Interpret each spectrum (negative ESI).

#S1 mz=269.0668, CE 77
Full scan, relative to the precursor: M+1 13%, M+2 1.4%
123.0452 ... 999 "C7H7O2-"
139.0400 ... 984 "C7H7O3-"
125.0244 ... 964 "C6H5O3-"
72.9928 ... 896 "C2HO3-"
151.0401 ... 715 "C8H7O3-"
111.0087 ... 608 "C5H3O3-"
111.0451 ... 593 "C6H7O2-"
137.0242 ... 546 "C7H5O3-"
109.0294 ... 531 "C6H5O2-"
71.0134 ... 461 "C3H3O2-"
69.0343 ... 440 "C4H5O-"
195.0668 ... 432 "C10H11O4-"
269.0704 ... 431
95.0504 ... 390 "C6H7O-"
75.0086 ... 378 "C2H3O3-"
124.0165 ... 372 "C6H4O3-•"
79.9570 ... 367
135.0455 ... 344 "C8H7O2-"
85.0294 ... 343 "C4H5O2-"
59.0134 ... 340 "C2H3O2-"
251.0556 ... 330 "C12H11O6-"
89.0247 ... 328 "C3H5O3-"
-> Likely formula C12H14O7 ([M-H]-, ion C12H13O7-). Confidence 0.92. RT 460 s.

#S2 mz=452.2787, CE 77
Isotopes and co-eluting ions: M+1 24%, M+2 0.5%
255.2326 ... 999 "C16H31O2-"
78.9588 ... 720 "O3P-"
256.2361 ... 204
79.9571 ... 116
140.0118 ... 97 "C2H7NO4P-"
196.0380 ... 96 "C5H11NO5P-"
80.9650 ... 88
96.9600 ... 76
83.0501 ... 71 "C5H7O-"
81.0344 ... 39
407.2796 ... 34
152.9959 ... 28
225.1605 ... 24
114.0561 ... 21
214.0481 ... 20
62.9637 ... 18
122.0010 ... 17
59.0135 ... 15
124.0404 ... 15
108.0453 ... 13
94.0296 ... 12
88.0403 ... 12
-> LPE 16:0, C21H44NO7P, [M-H]-; lysophosphatidylethanolamine by its class-specific fragments. RT 458 s.

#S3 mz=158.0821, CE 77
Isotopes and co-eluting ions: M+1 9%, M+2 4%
84.0453 ... 999 "C4H6NO-"
59.0134 ... 301 "C2H3O2-"
79.9571 ... 186
156.0665 ... 108
140.0716 ... 97 "C7H10NO2-"
158.0819 ... 94 "precursor"
71.0135 ... 65 "C3H3O2-"
80.9650 ... 61
83.0500 ... 61 "C5H7O-"
85.0487 ... 56
113.0973 ... 53
110.0610 ... 52 "C6H8NO-"
116.0716 ... 50 "C5H10NO2-"
83.0137 ... 45 "C4H3O2-"
71.0501 ... 44 "C4H7O-"
113.0608 ... 42 "C6H9O2-"
97.0294 ... 38
85.0294 ... 35
69.0345 ... 34
95.0500 ... 33
66.0346 ... 32
114.0560 ... 28
-> Composition C7H12NO3-; not identified further. Confidence 0.99. RT 460 s.

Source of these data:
Species named by the depositors: Mus musculus
Acquired on: Thermo Q Exactive Orbitrap
Run details: chromatography: HILIC; Merck SeQuant ZIC-pHILIC (150 x 2.1mm,5um); material: Feces
Study: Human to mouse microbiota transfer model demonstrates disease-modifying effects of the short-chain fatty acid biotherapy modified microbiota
